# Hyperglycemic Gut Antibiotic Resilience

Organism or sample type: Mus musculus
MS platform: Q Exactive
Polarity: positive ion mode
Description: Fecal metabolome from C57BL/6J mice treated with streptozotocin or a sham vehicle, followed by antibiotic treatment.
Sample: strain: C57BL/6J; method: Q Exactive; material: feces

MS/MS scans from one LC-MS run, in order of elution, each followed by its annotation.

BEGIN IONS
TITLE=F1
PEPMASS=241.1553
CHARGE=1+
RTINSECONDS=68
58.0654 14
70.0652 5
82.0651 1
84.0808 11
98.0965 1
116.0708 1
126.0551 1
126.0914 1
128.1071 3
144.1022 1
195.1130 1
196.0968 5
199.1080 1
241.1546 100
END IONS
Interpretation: Ion formula C12H21N2O3+; adduct and structure open. Likely class: Carboxylic acids and derivatives.
Chance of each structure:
N,N-dimethyl-prolyl-proline, C[N+]1(C)CCCC1C(=O)N1CCCC1C(=O)O as [M]+ (0.30)
CN(C)CCC=CC(=O)N1CCCC1C(=O)O as [M+H]+ (in silico) (0.03)
something else (0.67)
Peak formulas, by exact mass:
241.1546 C12H21N2O3+ (precursor)
199.1080 C9H15N2O3+ loss of C3H6
196.0968 C10H14NO3+ loss of C2H7N
195.1130 C10H15N2O2+ loss of C2H6O
144.1022 C7H14NO2+ loss of C5H7NO
128.1071 C7H14NO+
126.0914 C7H12NO+
126.0551 C6H8NO2+
116.0708 C5H10NO2+
98.0965 C6H12N+
84.0808 C5H10N+
82.0651 C5H8N+
70.0652 C4H8N+
58.0654 C3H8N+

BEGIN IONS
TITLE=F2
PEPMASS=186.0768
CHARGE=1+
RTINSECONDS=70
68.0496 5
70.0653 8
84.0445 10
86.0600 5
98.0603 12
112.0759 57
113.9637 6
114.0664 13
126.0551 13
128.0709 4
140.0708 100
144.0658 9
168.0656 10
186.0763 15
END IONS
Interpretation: Ion formula C8H12NO4+; adduct and structure open.
Peak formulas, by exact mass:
186.0763 C8H12NO4+ (precursor)
168.0656 C8H10NO3+ loss of H2O
144.0658 C6H10NO3+ loss of C2H2O
140.0708 C7H10NO2+ loss of CH2O2
128.0709 C6H10NO2+ loss of C2H2O2
126.0551 C6H8NO2+ loss of C2H4O2
112.0759 C6H10NO+ loss of C2H2O3
98.0603 C5H8NO+ loss of C3H4O3
86.0600 C4H8NO+
84.0445 C4H6NO+
70.0653 C4H8N+
68.0496 C4H6N+

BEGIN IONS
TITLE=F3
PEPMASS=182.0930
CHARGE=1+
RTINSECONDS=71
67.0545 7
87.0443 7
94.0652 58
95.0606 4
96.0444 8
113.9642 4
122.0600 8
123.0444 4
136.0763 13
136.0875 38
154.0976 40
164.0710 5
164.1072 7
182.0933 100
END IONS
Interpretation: Likely formula C8H11N3O2 ([M+H]+, ion C8H12N3O2+). Likely class: Diazines.
Chance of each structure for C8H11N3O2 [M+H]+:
2-amino-6-propan-2-ylpyrimidine-4-carboxylic acid, CC(C)c1cc(C(=O)O)nc(N)n1 (0.31)
CCCc1cc(C(=O)O)nc(N)n1 (in silico) (0.05)
something else (0.64)
Peak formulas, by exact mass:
182.0933 C8H12N3O2+ (precursor)
154.0976 C7H12N3O+ loss of CO
136.0875 C7H10N3+ loss of CH2O2
123.0444 C7H7O2+ loss of CH5N3
122.0600 C7H8NO+ loss of CH4N2O
96.0444 C5H6NO+ loss of C3H6N2O
95.0606 C5H7N2+ loss of C3H5NO2
94.0652 C6H8N+ loss of C2H4N2O2
87.0443 C4H7O2+ loss of C4H5N3
67.0545 C5H7+

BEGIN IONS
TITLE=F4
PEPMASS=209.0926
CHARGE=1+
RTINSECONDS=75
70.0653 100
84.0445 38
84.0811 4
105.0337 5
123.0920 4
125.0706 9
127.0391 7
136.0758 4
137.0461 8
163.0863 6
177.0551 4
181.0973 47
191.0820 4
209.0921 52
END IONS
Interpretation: Ion formula C10H13N2O3+; adduct and structure open. Likely class: Carboxylic acids and derivatives.
Peak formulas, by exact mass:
209.0921 C10H13N2O3+ (precursor)
191.0820 C10H11N2O2+ loss of H2O
181.0973 C9H13N2O2+ loss of CO
163.0863 C9H11N2O+ loss of CH2O2
136.0758 C8H10NO+ loss of C2H3NO2
127.0391 C6H7O3+ loss of C4H6N2
125.0706 C6H9N2O+ loss of C4H4O2
105.0337 C7H5O+
84.0811 C5H10N+
84.0445 C4H6NO+
70.0653 C4H8N+

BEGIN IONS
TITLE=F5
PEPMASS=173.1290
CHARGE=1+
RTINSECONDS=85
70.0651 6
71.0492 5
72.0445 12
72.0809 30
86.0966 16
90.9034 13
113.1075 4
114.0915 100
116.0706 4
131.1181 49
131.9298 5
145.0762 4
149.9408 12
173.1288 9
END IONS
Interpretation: Formula C8H16N2O2, ion [M+H]+. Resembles N-(4-acetamidobutyl)acetamide (C(CCCNC(C)=O)NC(C)=O) but not peak for peak; possibly an isomer. Compound class: Organic acids and derivatives / Carboxylic acids and derivatives.
Peak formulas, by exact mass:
173.1288 C8H17N2O2+ (precursor)
131.1181 C6H15N2O+ loss of C2H2O
116.0706 C5H10NO2+ loss of C3H7N
114.0915 C6H12NO+ loss of C2H5NO
113.1075 C6H13N2+ loss of C2H4O2
86.0966 C5H12N+ loss of C3H5NO2
72.0809 C4H10N+
72.0445 C3H6NO+
70.0651 C4H8N+

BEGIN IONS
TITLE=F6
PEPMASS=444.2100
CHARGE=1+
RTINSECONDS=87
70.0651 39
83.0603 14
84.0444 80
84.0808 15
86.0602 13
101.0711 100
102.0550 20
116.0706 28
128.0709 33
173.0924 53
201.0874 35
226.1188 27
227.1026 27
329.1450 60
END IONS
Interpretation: Likely formula C18H29N5O8 ([M+H]+, ion C18H30N5O8+).
Peak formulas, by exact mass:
329.1450 C13H21N4O6+
227.1026 C10H15N2O4+
226.1188 C10H16N3O3+
201.0874 C8H13N2O4+
173.0924 C7H13N2O3+
128.0709 C6H10NO2+
116.0706 C5H10NO2+
102.0550 C4H8NO2+
101.0711 C4H9N2O+
86.0602 C4H8NO+
84.0808 C5H10N+
84.0444 C4H6NO+
83.0603 C4H7N2+
70.0651 C4H8N+

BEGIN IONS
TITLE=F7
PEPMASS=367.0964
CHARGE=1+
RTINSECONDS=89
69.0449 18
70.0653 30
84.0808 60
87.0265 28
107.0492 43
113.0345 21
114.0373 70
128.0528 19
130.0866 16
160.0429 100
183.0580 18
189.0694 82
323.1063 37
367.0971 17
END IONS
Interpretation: Ion formula C16H19N2O6S+; adduct and structure open.
Peak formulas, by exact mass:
367.0971 C16H19N2O6S+ (precursor)
323.1063 C15H19N2O4S+ loss of CO2
183.0580 C8H11N2OS+
160.0429 C6H10NO2S+
130.0866 C6H12NO2+
128.0528 C6H10NS+
114.0373 C5H8NS+
113.0345 C4H5N2O2+
107.0492 C7H7O+
87.0265 C4H7S+
84.0808 C5H10N+
70.0653 C4H8N+
69.0449 C3H5N2+

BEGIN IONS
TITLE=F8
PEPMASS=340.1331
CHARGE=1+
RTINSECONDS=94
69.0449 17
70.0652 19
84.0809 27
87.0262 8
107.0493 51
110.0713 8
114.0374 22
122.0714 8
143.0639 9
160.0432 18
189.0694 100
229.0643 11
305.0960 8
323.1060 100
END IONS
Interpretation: Ion formula C15H22N3O4S+; adduct and structure open. Likely class: Carboxylic acids and derivatives.
Peak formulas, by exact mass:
323.1060 C15H19N2O4S+ loss of NH3
305.0960 C15H17N2O3S+ loss of H2O + NH3
229.0643 C9H13N2O3S+
189.0694 C7H13N2O2S+
160.0432 C6H10NO2S+
143.0639 C6H11N2S+
122.0714 C6H8N3+
114.0374 C5H8NS+
110.0713 C5H8N3+
107.0493 C7H7O+
87.0262 C4H7S+
84.0809 C5H10N+
70.0652 C4H8N+
69.0449 C3H5N2+

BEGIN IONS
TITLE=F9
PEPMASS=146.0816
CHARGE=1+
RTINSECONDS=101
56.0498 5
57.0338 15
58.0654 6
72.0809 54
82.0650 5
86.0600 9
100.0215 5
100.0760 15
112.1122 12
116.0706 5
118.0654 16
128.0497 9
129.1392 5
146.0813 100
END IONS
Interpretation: Likely formula C6H11NO3 ([M+H]+, ion C6H12NO3+).
Peak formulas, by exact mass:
146.0813 C6H12NO3+ (precursor)
116.0706 C5H10NO2+ loss of CH2O
100.0760 C5H10NO+ loss of CH2O2
86.0600 C4H8NO+ loss of C2H4O2
82.0650 C5H8N+ loss of CH2O2 + H2O
72.0809 C4H10N+ loss of C2H2O3
58.0654 C3H8N+ loss of C3H4O3
57.0338 C3H5O+ loss of C3H7NO2
56.0498 C3H6N+ loss of C3H6O3

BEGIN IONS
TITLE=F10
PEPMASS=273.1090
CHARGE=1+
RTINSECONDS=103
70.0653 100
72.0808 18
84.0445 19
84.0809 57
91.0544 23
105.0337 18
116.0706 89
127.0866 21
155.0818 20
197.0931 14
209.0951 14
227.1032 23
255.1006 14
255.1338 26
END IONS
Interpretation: Likely formula C11H16N2O6 ([M+H]+, ion C11H17N2O6+). Likely class: Carboxylic acids and derivatives.
Chance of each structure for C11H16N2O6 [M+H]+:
O=C(O)CCC(=O)NCC(=O)N1CCCC1C(=O)O (0.10)
something else (0.90)
Peak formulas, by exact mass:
227.1032 C10H15N2O4+ loss of CH2O2
197.0931 C9H13N2O3+ loss of C2H4O3
155.0818 C7H11N2O2+
127.0866 C6H11N2O+
116.0706 C5H10NO2+
105.0337 C7H5O+
91.0544 C7H7+
84.0809 C5H10N+
84.0445 C4H6NO+
72.0808 C4H10N+
70.0653 C4H8N+

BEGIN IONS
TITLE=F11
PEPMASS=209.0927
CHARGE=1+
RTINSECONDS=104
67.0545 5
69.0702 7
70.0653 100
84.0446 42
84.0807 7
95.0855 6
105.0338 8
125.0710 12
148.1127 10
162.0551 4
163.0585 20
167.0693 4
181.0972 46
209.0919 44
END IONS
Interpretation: Ion formula C10H13N2O3+; adduct and structure open. Likely class: Carboxylic acids and derivatives.
Chance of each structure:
1,7-diazatricyclo[7.3.0.03,7]dodecane-2,6,8-trione, O=C1C2CCC(=O)N2C(=O)C2CCCN12 as [M+H]+ (0.21)
Cyclo(Pro-Glu), O=C(O)CCC1NC(=O)C2CCCN2C1=O as [M+H-H2O]+ (0.10)
PyroGlu-Pro, O=C1CCC(C(=O)N2CCCC2C(=O)O)N1 as [M+H-H2O]+ (0.06)
something else (0.63)
Peak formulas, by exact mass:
209.0919 C10H13N2O3+ (precursor)
181.0972 C9H13N2O2+ loss of CO
162.0551 C9H8NO2+ loss of CH5NO
125.0710 C6H9N2O+ loss of C4H4O2
105.0338 C7H5O+
95.0855 C7H11+
84.0807 C5H10N+
84.0446 C4H6NO+
70.0653 C4H8N+
69.0702 C5H9+
67.0545 C5H7+

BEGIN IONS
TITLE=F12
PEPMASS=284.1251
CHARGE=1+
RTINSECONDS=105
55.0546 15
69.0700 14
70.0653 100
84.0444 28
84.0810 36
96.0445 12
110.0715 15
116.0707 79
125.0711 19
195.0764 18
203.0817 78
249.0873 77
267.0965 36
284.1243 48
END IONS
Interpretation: Likely formula C12H17N3O5 ([M+H]+, ion C12H18N3O5+).
Chance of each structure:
O=C1CCC(C(=O)NCC(=O)N2CCCC2C(=O)O)N1 as [M+H]+ (0.48)
Glu-Gly-Pro, NC(CCC(=O)O)C(=O)NCC(=O)N1CCCC1C(=O)O as [M+H-H2O]+ (0.07)
Cyclopetide 2, O=C(O)CCC1N=C(O)C2CCCN2C(=O)CN=C1O as [M+H]+ (0.05)
something else (0.40)
Peak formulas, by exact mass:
284.1243 C12H18N3O5+ (precursor)
249.0873 C12H13N2O4+ loss of H2O + NH3
203.0817 C11H11N2O2+ loss of CH7NO3
195.0764 C9H11N2O3+ loss of C3H7NO2
125.0711 C6H9N2O+
116.0707 C5H10NO2+
110.0715 C5H8N3+
96.0445 C5H6NO+
84.0810 C5H10N+
84.0444 C4H6NO+
70.0653 C4H8N+
69.0700 C5H9+
55.0546 C4H7+
